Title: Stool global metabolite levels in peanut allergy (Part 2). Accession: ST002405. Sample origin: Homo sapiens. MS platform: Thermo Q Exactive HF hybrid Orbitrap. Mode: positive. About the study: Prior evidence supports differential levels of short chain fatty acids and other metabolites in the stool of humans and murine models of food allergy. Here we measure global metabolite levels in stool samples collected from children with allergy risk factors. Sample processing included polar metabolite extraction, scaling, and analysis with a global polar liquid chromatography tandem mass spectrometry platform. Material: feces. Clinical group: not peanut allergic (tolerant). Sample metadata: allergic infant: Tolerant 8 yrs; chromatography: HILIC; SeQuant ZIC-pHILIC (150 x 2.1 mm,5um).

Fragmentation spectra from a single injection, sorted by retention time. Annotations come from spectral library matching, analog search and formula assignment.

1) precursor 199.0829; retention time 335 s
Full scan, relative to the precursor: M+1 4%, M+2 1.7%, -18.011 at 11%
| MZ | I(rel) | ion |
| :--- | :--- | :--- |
| 171.088 | 100 | C6H11N4O2+ (CO lost) |
| 156.064 | 20 | C5H8N4O2+• |
| 199.084 | 7 | C7H11N4O3+ precursor |
| 70.066 | 6 | C4H8N+ |
| 111.043 | 6 |  |
| 139.038 | 5 |  |
| 181.098 | 5 |  |
| 84.056 | 3 |  |
| 163.087 | 3 |  |
| 158.082 | 2 |  |
| 89.966 | 1 |  |
| 77.944 | 1 |  |
| 84.082 | 1 |  |
Result: C7H11N4O3+; most likely C7H10N4O3 as [M+H]+. No structure assigned. (p = 0.95).
Ranked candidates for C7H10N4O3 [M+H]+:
- CNc1[nH]c(=O)[nH]c(=O)c1N(C)C=O (0.04)
- CN(C=O)c1c(N)[nH]c(=O)n(C)c1=O (0.04)
- 6-Amino-5-(N-methylformylamino)-1-methyluracil, CN(C=O)c1c(N)n(C)c(=O)[nH]c1=O (0.04)
- none of these (0.88)

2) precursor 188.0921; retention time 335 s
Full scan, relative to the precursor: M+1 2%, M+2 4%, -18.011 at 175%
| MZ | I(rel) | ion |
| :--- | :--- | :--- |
| 188.092 | 100 | C8H14NO4+ precursor |
| 170.081 | 95 | C8H12NO3+ (H2O lost) |
| 129.055 | 78 | C6H9O3+ (C2H5NO lost) |
| 142.086 | 75 | C7H12NO2+ (CH2O2 lost) |
| 111.044 | 40 | C6H7O2+ (C2H7NO2 lost) |
| 128.071 | 34 | C6H10NO2+ (C2H4O2 lost) |
| 84.045 | 32 | C4H6NO+ |
| 98.060 | 25 | C5H8NO+ (C3H6O3 lost) |
| 60.045 | 22 | C2H6NO+ |
| 83.050 | 12 | C5H7O+ |
| 146.061 | 11 |  |
| 86.097 | 10 | C5H12N+ |
| 86.061 | 9 | C4H8NO+ |
| 85.864 | 8 |  |
| 85.937 | 8 |  |
| 126.055 | 7 | C6H8NO2+ (C2H6O2 lost) |
| 100.076 | 7 | C5H10NO+ (C3H4O3 lost) |
| 74.060 | 7 | C3H8NO+ |
Result: Ion formula C8H14NO4+; adduct and structure open. (p = 0.99)

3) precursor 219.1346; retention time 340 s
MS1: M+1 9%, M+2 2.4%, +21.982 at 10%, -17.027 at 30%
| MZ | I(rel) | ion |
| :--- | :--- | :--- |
| 86.097 | 100 | C5H12N+ |
| 60.045 | 78 | C2H6NO+ |
| 132.102 | 72 | C6H14NO2+ (C3H5NO2 lost) |
| 173.129 | 63 | C8H17N2O2+ (CH2O2 lost) |
| 219.135 | 36 | C9H19N2O4+ precursor |
| 72.082 | 34 | C4H10N+ |
| 201.124 | 14 | C9H17N2O3+ (H2O lost) |
| 72.878 | 4 |  |
| 107.879 | 4 |  |
| 202.097 | 3 |  |
| 82.923 | 3 |  |
| 144.183 | 3 |  |
| 58.936 | 3 |  |
| 82.929 | 3 |  |
| 77.946 | 3 |  |
| 72.883 | 3 |  |
| 76.017 | 3 |  |
| 82.870 | 3 |  |
Result: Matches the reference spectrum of Serylleucine. Formula C9H18N2O4, ion [M+H]+, structure CC(C)CC(NC(=O)C(N)CO)C(=O)O. The isomer Ser-Ile (CCC(C)C(NC(=O)C(N)CO)C(=O)O) fits about as well.

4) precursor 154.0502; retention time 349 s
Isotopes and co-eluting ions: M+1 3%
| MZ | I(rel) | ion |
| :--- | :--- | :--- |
| 154.050 | 100 | C7H8NO3+ precursor |
| 108.045 | 9 | C6H6NO+ (CH2O2 lost) |
| 126.055 | 8 | C6H8NO2+ (CO lost) |
| 110.060 | 5 | C6H8NO+ (CO2 lost) |
| 95.061 | 5 |  |
| 95.025 | 4 |  |
| 136.039 | 4 | C7H6NO2+ (H2O lost) |
| 136.051 | 3 |  |
| 113.035 | 3 |  |
| 80.050 | 3 | C5H6N+ (C2H2O3 lost) |
| 68.014 | 3 | C3H2NO+ (C4H6O2 lost) |
| 137.080 | 2 |  |
| 89.060 | 2 |  |
| 101.060 | 1 |  |
| 96.045 | 1 | C5H6NO+ (C2H2O2 lost) |
| 136.086 | 1 |  |
| 112.087 | 1 |  |
| 136.076 | 1 |  |
Result: C7H8NO3+; most likely C7H7NO3 as [M+H]+. No structure assigned. (p = 0.91).
Ranked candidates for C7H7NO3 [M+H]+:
- 5-Aminosalicylic acid, Nc1ccc(O)c(C(=O)O)c1 (0.36)
- 5-hydroxy-6-methylpyridine-3-carboxylic acid, Cc1ncc(C(=O)O)cc1O (0.05)
- none of these (0.59)

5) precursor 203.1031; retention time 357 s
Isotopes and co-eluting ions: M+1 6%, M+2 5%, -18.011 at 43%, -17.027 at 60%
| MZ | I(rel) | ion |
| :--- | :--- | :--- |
| 114.055 | 100 | C5H8NO2+ (C3H7NO2 lost) |
| 86.061 | 80 | C4H8NO+ |
| 90.056 | 64 | C3H8NO2+ |
| 86.097 | 35 | C5H12N+ |
| 72.081 | 10 | C4H10N+ |
| 132.102 | 9 | C6H14NO2+ (C2HNO2 lost) |
| 185.100 | 9 |  |
| 167.071 | 8 |  |
| 144.066 | 8 | C6H10NO3+ (C2H5NO lost) |
| 114.092 | 8 | C6H12NO+ (C2H3NO3 lost) |
| 159.068 | 8 |  |
| 157.134 | 7 |  |
| 185.082 | 7 |  |
| 85.024 | 7 |  |
| 85.060 | 6 |  |
| 161.092 | 6 | C6H13N2O3+ (C2H2O lost) |
| 95.050 | 6 | C6H7O+ |
| 77.944 | 6 |  |
Result: C8H15N2O4+; most likely C8H14N2O4 as [M+H]+. No structure assigned. (p = 0.94).
Ranked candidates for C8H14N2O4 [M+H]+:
- 2-[[(2S)-2-acetamidopropanoyl]amino]propanoic acid, CC(=O)NC(C)C(=O)NC(C)C(=O)O (0.51)
- none of these (0.49)

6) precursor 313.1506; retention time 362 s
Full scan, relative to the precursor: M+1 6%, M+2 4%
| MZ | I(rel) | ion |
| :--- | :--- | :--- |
| 313.150 | 100 | C13H21N4O5+ precursor |
| 109.076 | 15 | C6H9N2+ |
| 170.093 | 10 | C7H12N3O2+ |
| 96.069 | 9 |  |
| 95.061 | 5 | C5H7N2+ |
| 126.103 | 4 | C6H12N3+ |
| 241.129 | 3 | C10H17N4O3+ (C3H4O2 lost) |
| 269.161 | 3 | C12H21N4O3+ (CO2 lost) |
| 68.050 | 3 | C4H6N+ |
| 124.087 | 2 | C6H10N3+ |
| 153.066 | 2 | C7H9N2O2+ |
| 97.077 | 2 | C5H9N2+ |
| 144.066 | 2 | C6H10NO3+ |
| 224.103 | 2 | C10H14N3O3+ (C3H7NO2 lost) |
| 180.113 | 2 | C9H14N3O+ |
| 83.061 | 2 | C4H7N2+ |
| 72.045 | 1 | C3H6NO+ |
| 197.140 | 1 | C9H17N4O+ |
Result: C13H21N4O5+; most likely C13H20N4O5 as [M+H]+. No structure assigned. (p = 0.91).
Ranked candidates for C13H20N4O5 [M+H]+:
- CC(O)C(=O)NCCC(=O)NC(Cc1cncn1C)C(=O)O (in silico) (0.08)
- CC(NCCC(=O)NC(Cc1cncn1C)C(=O)O)C(=O)O (0.03)
- none of these (0.89)

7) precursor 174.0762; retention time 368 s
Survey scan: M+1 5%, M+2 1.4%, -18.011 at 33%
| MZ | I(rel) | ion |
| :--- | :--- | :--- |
| 128.071 | 100 | C6H10NO2+ (CH2O2 lost) |
| 174.076 | 44 | C7H12NO4+ precursor |
| 156.066 | 37 | C7H10NO3+ (H2O lost) |
| 114.055 | 30 | C5H8NO2+ (C2H4O2 lost) |
| 156.102 | 17 |  |
| 84.045 | 16 | C4H6NO+ (C3H6O3 lost) |
| 139.039 | 15 | C7H7O3+ (H2O + NH3 lost) |
| 69.034 | 14 | C4H5O+ |
| 86.061 | 11 | C4H8NO+ (C3H4O3 lost) |
| 74.061 | 9 | C3H8NO+ |
| 60.045 | 8 | C2H6NO+ |
| 100.076 | 4 |  |
| 71.050 | 4 |  |
| 87.045 | 4 |  |
| 85.939 | 4 |  |
| 97.029 | 4 |  |
| 138.056 | 4 |  |
| 101.024 | 4 |  |
Result: Ion formula C7H12NO4+; adduct and structure open. Class: Carboxylic acids and derivatives. (p = 1.00)

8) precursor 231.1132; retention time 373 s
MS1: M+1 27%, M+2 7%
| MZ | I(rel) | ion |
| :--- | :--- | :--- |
| 158.096 | 100 | C11H12N+ (C2H3NO2 lost) |
| 231.113 | 45 | C13H15N2O2+ precursor |
| 214.087 | 43 | C13H12NO2+ (NH3 lost) |
| 188.071 | 38 | C11H10NO2+ (C2H5N lost) |
| 143.073 | 35 | C10H9N+• |
| 130.065 | 26 | C9H8N+ indolylmethyl (quinolinium) |
| 168.081 | 21 | C12H10N+ (CH5NO2 lost) |
| 213.123 | 13 |  |
| 144.081 | 10 | C10H10N+ (C3H5NO2 lost) |
| 118.066 | 8 | C8H8N+ |
| 88.076 | 7 |  |
| 156.080 | 6 | C11H10N+ (C2H5NO2 lost) |
| 74.024 | 4 | C2H4NO2+ |
| 72.082 | 3 |  |
| 154.066 | 3 | C11H8N+ (C2H7NO2 lost) |
| 77.927 | 3 |  |
| 114.091 | 2 |  |
| 77.931 | 2 |  |
Result: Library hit: Tetrahydroharman-3-carboxylic acid; C13H14N2O2; [M+H]+; CC1NC(C(=O)O)Cc2c1[nH]c1ccccc21. (Harmala alkaloids)

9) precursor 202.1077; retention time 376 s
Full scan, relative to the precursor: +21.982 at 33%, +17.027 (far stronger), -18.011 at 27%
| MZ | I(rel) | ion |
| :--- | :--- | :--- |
| 202.107 | 100 | C9H16NO4+ precursor |
| 184.097 | 37 | C9H14NO3+ (H2O lost) |
| 116.035 | 9 | C4H6NO3+ (C5H10O lost) |
| 156.102 | 8 | C8H14NO2+ (CH2O2 lost) |
| 86.097 | 8 | C5H12N+ |
| 160.097 | 8 | C7H14NO3+ (C2H2O lost) |
| 72.045 | 7 | C3H6NO+ |
| 142.087 | 7 | C7H12NO2+ (C2H4O2 lost) |
| 58.066 | 6 | C3H8N+ |
| 70.029 | 4 | C3H4NO+ |
| 166.086 | 4 | C9H12NO2+ (2 H2O lost) |
| 84.045 | 3 | C4H6NO+ |
| 73.029 | 3 | C3H5O2+ |
| 98.024 | 3 | C4H4NO2+ |
| 124.076 | 3 | C7H10NO+ (C2H6O3 lost) |
| 98.061 | 3 | C5H8NO+ |
| 112.076 | 3 | C6H10NO+ (C3H6O3 lost) |
| 67.055 | 3 | C5H7+ |
Result: Ion formula C9H16NO4+; adduct and structure open. (p = 1.00)

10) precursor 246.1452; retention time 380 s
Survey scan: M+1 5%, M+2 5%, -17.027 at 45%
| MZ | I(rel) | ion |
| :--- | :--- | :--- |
| 86.097 | 100 | C5H12N+ |
| 212.092 | 98 |  |
| 229.119 | 79 | C10H17N2O4+ (NH3 lost) |
| 187.108 | 67 | C8H15N2O3+ (C2H5NO lost) |
| 166.087 | 62 | C9H12NO2+ (CH8N2O2 lost) |
| 200.141 | 40 |  |
| 87.056 | 38 | C3H7N2O+ |
| 246.146 | 37 | C10H20N3O4+ precursor |
| 72.081 | 36 | C4H10N+ |
| 69.071 | 36 | C5H9+ |
| 132.102 | 30 | C6H14NO2+ |
| 133.061 | 27 | C4H9N2O3+ |
| 141.103 | 26 | C7H13N2O+ |
| 110.024 | 23 | C5H4NO2+ |
| 143.118 | 17 | C7H15N2O+ |
| 171.113 | 16 | C8H15N2O2+ (C2H5NO2 lost) |
| 228.086 | 15 |  |
| 183.113 | 14 | C9H15N2O2+ (CH5NO2 lost) |
Result: C10H20N3O4+; most likely C10H19N3O4 as [M+H]+. No structure assigned. Class: Carboxylic acids and derivatives. (p = 0.95)

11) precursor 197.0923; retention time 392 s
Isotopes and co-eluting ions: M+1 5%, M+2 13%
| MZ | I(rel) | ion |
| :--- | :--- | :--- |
| 136.076 | 100 | C8H10NO+ (CH3NO2 lost) |
| 197.092 | 73 | C9H13N2O3+ precursor |
| 179.082 | 65 | C9H11N2O2+ (H2O lost) |
| 154.086 | 44 | C8H12NO2+ (HNCO lost) |
| 162.055 | 24 | C9H8NO2+ (H2O + NH3 lost) |
| 133.076 | 23 | C8H9N2+ (CH2O2 + H2O lost) |
| 180.080 | 13 |  |
| 68.050 | 11 | C4H6N+ |
| 87.045 | 9 | C4H7O2+ |
| 180.064 | 8 |  |
| 169.098 | 7 | C8H13N2O2+ (CO lost) |
| 80.050 | 7 | C5H6N+ |
| 81.046 | 7 | C4H5N2+ |
| 84.045 | 6 | C4H6NO+ |
| 69.034 | 4 |  |
| 78.035 | 3 |  |
| 86.097 | 3 |  |
| 105.045 | 3 |  |
Result: Ion formula C9H13N2O3+; adduct and structure open. (p = 0.98).
Ranked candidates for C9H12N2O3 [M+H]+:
- 4-(1H-pyrrole-2-carbonylamino)butanoic acid, O=C(O)CCCNC(=O)c1ccc[nH]1 (0.18)
- none of these (0.82)

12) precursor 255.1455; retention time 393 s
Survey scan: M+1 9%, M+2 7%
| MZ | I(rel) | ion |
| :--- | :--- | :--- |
| 110.072 | 100 | C5H8N3+ |
| 255.146 | 58 | C11H19N4O3+ precursor |
| 83.061 | 24 | C4H7N2+ |
| 93.045 | 17 | C5H5N2+ |
| 209.140 | 16 | C10H17N4O+ (CH2O2 lost) |
| 237.136 | 12 | C11H17N4O2+ (H2O lost) |
| 156.077 | 9 | C6H10N3O2+ (C5H9NO lost) |
| 138.066 | 8 | C6H8N3O+ |
| 56.050 | 4 |  |
| 164.119 | 3 | C9H14N3+ (C2H5NO3 lost) |
| 81.046 | 1 |  |
| 95.061 | 1 | C5H7N2+ |
| 220.090 | 1 |  |
| 85.957 | 1 |  |
| 72.082 | 1 | C4H10N+ |
| 82.053 | 1 |  |
Result: C11H18N4O3, [M+H]+: histidyl-dl-valine or an isomer (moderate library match). CC(C)C(NC(=O)C(N)Cc1c[nH]cn1)C(=O)O. Class: Organic acids and derivatives / Carboxylic acids and derivatives.

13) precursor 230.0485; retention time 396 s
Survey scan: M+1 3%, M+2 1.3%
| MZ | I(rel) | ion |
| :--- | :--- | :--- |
| 230.048 | 100 | C9H12NO4S+ precursor |
| 184.043 | 55 | C8H10NO2S+ (CH2O2 lost) |
| 58.996 | 18 | C2H3S+ |
| 126.055 | 14 | C6H8NO2+ |
| 143.118 | 13 |  |
| 194.081 | 12 |  |
| 189.124 | 12 |  |
| 212.091 | 11 |  |
| 86.097 | 9 |  |
| 132.102 | 8 |  |
| 98.061 | 7 | C5H8NO+ |
| 115.022 | 6 | C5H7OS+ |
| 182.081 | 6 | C9H12NO3+ (OS lost) |
| 70.066 | 6 | C4H8N+ |
| 100.022 | 5 | C4H6NS+ |
| 86.060 | 5 | C4H8NO+ |
| 140.071 | 3 | C7H10NO2+ (C2H2O2S lost) |
| 111.045 | 3 | C6H7O2+ |
Result: Best ion formula, uncertain: C9H12NO4S+. (p = 0.78)

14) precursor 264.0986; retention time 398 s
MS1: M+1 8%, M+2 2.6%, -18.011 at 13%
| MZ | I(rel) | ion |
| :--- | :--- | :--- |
| 246.087 | 100 | C12H12N3O3+ (H2O lost) |
| 174.103 | 41 | C10H12N3+ (C2H2O4 lost) |
| 202.097 | 19 | C11H12N3O+ (CH2O3 lost) |
| 95.061 | 13 | C5H7N2+ |
| 200.082 | 13 | C11H10N3O+ (CH2O2 + H2O lost) |
| 80.050 | 9 | C5H6N+ |
| 81.046 | 7 | C4H5N2+ |
| 218.092 | 6 | C11H12N3O2+ (CH2O2 lost) |
| 130.066 | 6 | C9H8N+ |
| 132.069 | 5 |  |
| 228.076 | 4 | C12H10N3O2+ (2 H2O lost) |
| 81.034 | 4 |  |
| 147.092 | 3 |  |
| 159.078 | 2 |  |
| 107.061 | 2 |  |
| 158.072 | 2 |  |
| 136.062 | 2 |  |
| 106.066 | 2 |  |
Result: C12H14N3O4+; most likely C12H13N3O4 as [M+H]+. No structure assigned. (p = 0.95).
Ranked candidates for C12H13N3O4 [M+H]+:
- O=Cc1ccc(CO)n1C(Cc1cnc[nH]1)C(=O)O (in silico) (0.15)
- none of these (0.85)

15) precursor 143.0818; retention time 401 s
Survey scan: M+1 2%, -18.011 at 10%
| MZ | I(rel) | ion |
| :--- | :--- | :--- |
| 143.082 | 100 | C6H11N2O2+ precursor |
| 81.045 | 84 | C4H5N2+ (C2H6O2 lost) |
| 95.061 | 77 | C5H7N2+ (CH4O2 lost) |
| 125.071 | 64 | C6H9N2O+ (H2O lost) |
| 86.097 | 11 |  |
| 96.069 | 9 |  |
| 97.067 | 4 |  |
| 77.945 | 3 |  |
| 107.881 | 3 |  |
| 78.011 | 2 |  |
| 103.066 | 2 |  |
| 77.919 | 2 |  |
| 58.939 | 2 |  |
Result: C6H11N2O2+; most likely C6H10N2O2 as [M+H]+. No structure assigned. (p = 0.98)

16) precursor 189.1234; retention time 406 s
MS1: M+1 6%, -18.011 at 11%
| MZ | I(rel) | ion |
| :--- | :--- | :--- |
| 143.118 | 100 | C7H15N2O+ (CH2O2 lost) |
| 86.097 | 97 | C5H12N+ |
| 132.102 | 87 | C6H14NO2+ (C2H3NO lost) |
| 189.123 | 14 | C8H17N2O3+ precursor |
| 75.056 | 10 | C2H7N2O+ |
| 69.071 | 8 | C5H9+ |
| 72.082 | 5 | C4H10N+ |
| 118.087 | 4 | C5H12NO2+ (C3H5NO lost) |
| 171.113 | 4 |  |
| 147.077 | 3 |  |
| 107.882 | 1 |  |
| 90.056 | 1 |  |
| 77.945 | 1 |  |
| 85.969 | 1 |  |
Result: C8H17N2O3+; most likely C8H16N2O3 as [M+H]+. No structure assigned. (p = 0.97).
Ranked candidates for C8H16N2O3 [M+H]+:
- Gly-Ile, CCC(C)C(NC(=O)CN)C(=O)O (0.15)
- Gly-Leu, CC(C)CC(NC(=O)CN)C(=O)O (0.12)
- none of these (0.73)

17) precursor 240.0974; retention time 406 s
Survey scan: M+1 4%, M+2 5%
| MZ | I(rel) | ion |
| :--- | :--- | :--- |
| 114.067 | 100 | C4H8N3O+ |
| 222.088 | 14 | C10H12N3O3+ (H2O lost) |
| 194.081 | 5 |  |
| 150.055 | 4 |  |
| 123.068 | 3 |  |
| 126.067 | 3 |  |
| 99.043 | 2 |  |
| 72.045 | 2 |  |
| 149.024 | 1 |  |
| 109.029 | 1 |  |
| 94.066 | 1 |  |
Result: Level 4: C10H14N3O4+.

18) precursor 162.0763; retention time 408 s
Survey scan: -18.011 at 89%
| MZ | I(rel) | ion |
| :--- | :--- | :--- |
| 144.066 | 100 | C6H10NO3+ (H2O lost) |
| 102.055 | 39 | C4H8NO2+ (C2H4O2 lost) |
| 84.045 | 39 | C4H6NO+ (C2H6O3 lost) |
| 116.071 | 15 | C5H10NO2+ (CH2O2 lost) |
| 162.076 | 14 | C6H12NO4+ precursor |
| 90.056 | 10 |  |
| 126.055 | 8 | C6H8NO2+ (2 H2O lost) |
| 72.045 | 8 | C3H6NO+ (C3H6O3 lost) |
| 74.061 | 6 | C3H8NO+ (C3H4O3 lost) |
| 120.066 | 6 | C4H10NO3+ (C2H2O lost) |
| 55.019 | 6 | C3H3O+ |
| 56.050 | 5 | C3H6N+ |
| 85.029 | 2 | C4H5O2+ (C2H7NO2 lost) |
| 86.097 | 2 |  |
| 86.116 | 2 |  |
| 54.035 | 1 | C3H4N+ |
| 107.875 | 1 |  |
| 118.065 | 1 |  |
Result: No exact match. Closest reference: Alaremycin 2, CC(=O)NC(C)C(=O)CCC(=O)O ([M+H]+ 188.0917), shifted by -26.0157 (-C2H2). That gives C6H11NO4 ([M+H]+). The formula is firmer than the structure.

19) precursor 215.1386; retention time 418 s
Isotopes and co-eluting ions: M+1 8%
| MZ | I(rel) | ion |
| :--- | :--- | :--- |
| 72.082 | 100 | C4H10N+ |
| 215.139 | 24 | C10H19N2O3+ precursor |
| 197.092 | 8 |  |
| 179.082 | 6 |  |
| 70.066 | 3 |  |
| 137.071 | 3 |  |
| 161.071 | 2 |  |
| 116.071 | 2 |  |
| 107.061 | 2 |  |
| 133.076 | 2 |  |
| 108.069 | 1 |  |
| 94.053 | 1 |  |
Result: C10H19N2O3+; most likely C10H18N2O3 as [M+H]+. No structure assigned. Class: Carboxylic acids and derivatives. (p = 0.96).
Ranked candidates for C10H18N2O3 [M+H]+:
- 1-[2-(propylamino)acetyl]pyrrolidine-2-carboxylic acid, CCCNCC(=O)N1CCCC1C(=O)O (0.07)
- Valylproline, CC(C)C(N)C(=O)N1CCCC1C(=O)O (0.05)
- 1-[2-(propan-2-ylamino)acetyl]pyrrolidine-2-carboxylic acid, CC(C)NCC(=O)N1CCCC1C(=O)O (0.04)
- none of these (0.84)

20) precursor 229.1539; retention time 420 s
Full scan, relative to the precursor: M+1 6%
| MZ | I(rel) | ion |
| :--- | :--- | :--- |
| 229.155 | 100 | C11H21N2O3+ precursor |
| 70.066 | 25 | C4H8N+ |
| 142.086 | 7 | C7H12NO2+ (C4H9NO lost) |
| 58.066 | 3 | C3H8N+ |
| 96.082 | 2 | C6H10N+ |
| 60.082 | 2 | C3H10N+ |
| 115.087 | 2 | C5H11N2O+ |
| 114.055 | 2 | C5H8NO2+ |
| 68.050 | 1 |  |
| 124.076 | 1 |  |
| 55.019 | 1 |  |
Result: Ion formula C11H21N2O3+; adduct and structure open. Class: Carboxylic acids and derivatives. (p = 0.99).
Ranked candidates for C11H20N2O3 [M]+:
- Tmap, CC(C(=O)N1CCCC1C(=O)[O-])[N+](C)(C)C (0.30)
- none of these (0.70)

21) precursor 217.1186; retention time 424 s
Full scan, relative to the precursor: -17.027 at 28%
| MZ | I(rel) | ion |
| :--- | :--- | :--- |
| 199.108 | 100 | C9H15N2O3+ (H2O lost) |
| 217.119 | 76 | C9H17N2O4+ precursor |
| 109.076 | 62 | C6H9N2+ |
| 129.105 | 54 |  |
| 176.114 | 25 |  |
| 116.071 | 22 | C5H10NO2+ |
| 111.082 | 10 |  |
| 74.061 | 8 | C3H8NO+ |
| 70.066 | 7 | C4H8N+ |
| 122.085 | 7 |  |
| 61.029 | 7 | C2H5O2+ |
| 56.051 | 7 | C3H6N+ |
| 72.082 | 7 | C4H10N+ |
| 181.098 | 4 |  |
| 135.092 | 3 |  |
| 77.947 | 3 |  |
| 139.087 | 3 |  |
| 96.069 | 3 |  |
Result: C9H17N2O4+; most likely C9H16N2O4 as [M+H]+. No structure assigned. Class: Carboxylic acids and derivatives. (p = 0.93)

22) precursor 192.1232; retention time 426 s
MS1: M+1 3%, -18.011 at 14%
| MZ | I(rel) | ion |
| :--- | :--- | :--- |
| 192.123 | 100 | C8H18NO4+ precursor |
| 102.092 | 54 | C5H12NO+ (C3H6O3 lost) |
| 146.118 | 47 | C7H16NO2+ (CH2O2 lost) |
| 118.050 | 32 | C4H8NO3+ (C4H10O lost) |
| 128.107 | 16 | C7H14NO+ (CH2O2 + H2O lost) |
| 174.112 | 14 | C8H16NO3+ (H2O lost) |
| 72.045 | 13 | C3H6NO+ |
| 84.082 | 9 | C5H10N+ |
| 67.055 | 2 |  |
| 76.099 | 2 |  |
| 146.061 | 2 |  |
| 62.061 | 2 |  |
| 148.076 | 2 |  |
| 174.058 | 1 |  |
| 72.946 | 1 |  |
| 107.879 | 1 |  |
| 83.019 | 1 |  |
| 60.045 | 1 |  |
Result: C8H18NO4+; most likely C8H17NO4 as [M+H]+. No structure assigned. Class: Carboxylic acids and derivatives. (p = 0.99).
Ranked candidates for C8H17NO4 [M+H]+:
- CC(O)C(C)C(NCCO)C(=O)O (in silico) (0.12)
- none of these (0.88)

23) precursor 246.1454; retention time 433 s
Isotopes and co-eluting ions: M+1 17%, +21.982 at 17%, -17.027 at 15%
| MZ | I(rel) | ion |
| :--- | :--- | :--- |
| 228.135 | 100 | C10H18N3O3+ (H2O lost) |
| 72.082 | 72 | C4H10N+ |
| 147.076 | 68 | C5H11N2O3+ (C5H9NO lost) |
| 229.118 | 65 | C10H17N2O4+ (NH3 lost) |
| 84.045 | 63 | C4H6NO+ |
| 183.113 | 48 | C9H15N2O2+ (CH5NO2 lost) |
| 246.145 | 30 | C10H20N3O4+ precursor |
| 83.061 | 24 | C4H7N2+ |
| 118.086 | 19 | C5H12NO2+ |
| 130.050 | 16 | C5H8NO3+ |
| 129.102 | 13 | C6H13N2O+ |
| 55.055 | 10 | C4H7+ |
| 56.050 | 10 | C3H6N+ |
| 86.097 | 8 | C5H12N+ |
| 157.097 | 7 | C7H13N2O2+ (C3H7NO2 lost) |
| 182.130 | 4 |  |
| 132.102 | 3 |  |
| 101.071 | 3 |  |
Result: C10H20N3O4+; most likely C10H19N3O4 as [M+H]+. No structure assigned. Class: Carboxylic acids and derivatives. (p = 0.97).
Ranked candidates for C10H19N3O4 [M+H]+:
- Glutaminyl-Valine, CC(C)C(NC(=O)C(N)CCC(N)=O)C(=O)O (0.45)
- none of these (0.55)

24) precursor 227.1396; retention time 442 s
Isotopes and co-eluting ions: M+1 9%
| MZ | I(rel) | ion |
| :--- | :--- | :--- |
| 84.081 | 100 | C5H10N+ |
| 227.139 | 93 | C11H19N2O3+ precursor |
| 181.134 | 24 | C10H17N2O+ (CH2O2 lost) |
| 135.092 | 5 | C8H11N2+ (C3H8O3 lost) |
| 209.092 | 5 |  |
| 209.128 | 5 | C11H17N2O2+ (H2O lost) |
| 136.100 | 4 |  |
| 107.879 | 2 |  |
| 79.029 | 2 |  |
| 149.108 | 1 |  |
| 79.034 | 1 |  |
| 124.088 | 1 |  |
| 79.059 | 1 |  |
| 137.108 | 1 |  |
| 82.066 | 1 |  |
| 78.889 | 1 |  |
| 57.034 | 1 |  |
| 78.972 | 1 |  |
Result: C11H19N2O3+; most likely C11H18N2O3 as [M+H]+. No structure assigned. Class: Carboxylic acids and derivatives. (p = 0.90)

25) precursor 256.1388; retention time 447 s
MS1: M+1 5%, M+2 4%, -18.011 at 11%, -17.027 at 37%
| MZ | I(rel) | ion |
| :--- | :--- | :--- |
| 129.055 | 100 | C6H9O3+ |
| 93.055 | 91 | C3H9O3+ |
| 147.065 | 78 | C6H11O4+ |
| 176.127 | 37 |  |
| 141.102 | 35 |  |
| 83.050 | 29 | C5H7O+ |
| 193.097 | 29 |  |
| 151.086 | 27 |  |
| 111.045 | 26 | C6H7O2+ |
| 81.034 | 23 | C5H5O+ |
| 238.070 | 21 |  |
| 57.035 | 17 | C3H5O+ |
| 197.093 | 17 |  |
| 149.116 | 17 |  |
| 75.045 | 16 | C3H7O2+ |
| 71.050 | 16 | C4H7O+ |
| 239.108 | 15 |  |
| 210.125 | 15 |  |
Result: C9H22NO7+; most likely C9H18O7 as [M+NH4]+. No structure assigned. (p = 0.92)

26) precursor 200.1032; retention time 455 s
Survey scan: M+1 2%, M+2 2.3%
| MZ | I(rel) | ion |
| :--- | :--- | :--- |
| 200.104 | 100 | C8H14N3O3+ precursor |
| 182.093 | 35 | C8H12N3O2+ (H2O lost) |
| 154.097 | 23 | C7H12N3O+ (CH2O2 lost) |
| 87.045 | 11 | C4H7O2+ |
| 114.067 | 4 | C4H8N3O+ (C4H6O2 lost) |
| 69.034 | 3 | C4H5O+ |
| 83.061 | 2 | C4H7N2+ |
| 86.061 | 2 | C4H8NO+ |
| 111.056 | 2 | C5H7N2O+ (C3H7NO2 lost) |
| 86.867 | 1 |  |
| 107.890 | 1 |  |
| 90.955 | 1 |  |
| 137.071 | 1 |  |
| 77.950 | 1 |  |
| 58.941 | 1 |  |
| 72.987 | 1 |  |
| 76.027 | 1 |  |
| 183.049 | 1 |  |
Result: C8H14N3O3+; most likely C8H13N3O3 as [M+H]+. No structure assigned. Class: Carboxylic acids and derivatives. (p = 0.96).
Ranked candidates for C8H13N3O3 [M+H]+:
- 4-(2-imino-3-methyl-5-oxoimidazolidin-1-yl)butanoic acid, CN1CC(=O)N(CCCC(=O)O)C1=N (0.20)
- CN1CC(=O)NC1=NCCCC(=O)O (in silico) (0.03)
- none of these (0.77)

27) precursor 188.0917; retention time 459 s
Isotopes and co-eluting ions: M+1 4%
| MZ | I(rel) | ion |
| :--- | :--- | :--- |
| 146.081 | 100 | C6H12NO3+ (C2H2O lost) |
| 188.092 | 93 | C8H14NO4+ precursor |
| 142.086 | 65 | C7H12NO2+ (CH2O2 lost) |
| 100.076 | 17 | C5H10NO+ (C3H4O3 lost) |
| 83.050 | 16 | C5H7O+ |
| 56.050 | 15 | C3H6N+ |
| 101.060 | 12 | C5H9O2+ (C3H5NO2 lost) |
| 60.045 | 11 | C2H6NO+ |
| 55.055 | 10 | C4H7+ |
| 170.082 | 9 | C8H12NO3+ (H2O lost) |
| 82.066 | 7 | C5H8N+ |
| 67.055 | 5 | C5H7+ |
| 129.055 | 4 | C6H9O3+ (C2H5NO lost) |
| 152.071 | 4 | C8H10NO2+ (2 H2O lost) |
| 114.067 | 4 |  |
| 57.035 | 2 |  |
| 128.071 | 2 |  |
| 116.071 | 2 |  |
Result: C8H14NO4+; most likely C8H13NO4 as [M+H]+. No structure assigned. (p = 0.91).
Ranked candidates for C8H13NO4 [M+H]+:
- 5-(acetamidomethyl)oxolane-2-carboxylic acid, CC(=O)NCC1CCC(C(=O)O)O1 (0.08)
- 6-acetamido-2-oxohexanoic acid, CC(=O)NCCCCC(=O)C(=O)O (0.04)
- none of these (0.88)

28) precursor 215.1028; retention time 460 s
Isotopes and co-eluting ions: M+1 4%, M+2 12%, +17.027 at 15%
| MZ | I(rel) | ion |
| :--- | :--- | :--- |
| 180.066 | 100 | C9H10NO3+ (H2O + NH3 lost) |
| 198.076 | 73 | C9H12NO4+ (NH3 lost) |
| 162.055 | 67 | C9H8NO2+ (2 H2O + NH3 lost) |
| 134.060 | 40 | C8H8NO+ (CH7NO3 lost) |
| 106.066 | 34 | C7H8N+ |
| 124.040 | 33 | C6H6NO2+ (C3H9NO2 lost) |
| 136.076 | 27 | C8H10NO+ (CH5NO3 lost) |
| 120.045 | 26 | C7H6NO+ (C2H9NO3 lost) |
| 215.103 | 21 | C9H15N2O4+ precursor |
| 80.050 | 20 | C5H6N+ |
| 118.065 | 17 | C8H8N+ (CH7NO4 lost) |
| 79.055 | 17 | C6H7+ |
| 197.092 | 13 | C9H13N2O3+ (H2O lost) |
| 138.055 | 12 | C7H8NO2+ (C2H7NO2 lost) |
| 68.050 | 9 | C4H6N+ |
| 108.081 | 8 | C7H10N+ |
| 72.082 | 8 | C4H10N+ |
| 94.066 | 8 | C6H8N+ |
Result: Ion formula C9H15N2O4+; adduct and structure open. (p = 0.99)

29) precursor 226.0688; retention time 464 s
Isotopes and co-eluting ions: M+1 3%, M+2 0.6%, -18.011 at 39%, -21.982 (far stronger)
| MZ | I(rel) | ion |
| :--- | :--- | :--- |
| 226.069 | 100 | C8H13NNaO5+ precursor |
| 96.045 | 4 | C5H6NO+ |
| 85.065 | 1 | C5H9O+ |
| 180.102 | 1 |  |
| 67.055 | 1 | C5H7+ |
Result: C8H13NNaO5+; most likely C8H13NO5 as [M+Na]+. No structure assigned. Class: Carboxylic acids and derivatives. This ion alone may not settle the call. (p = 0.90)
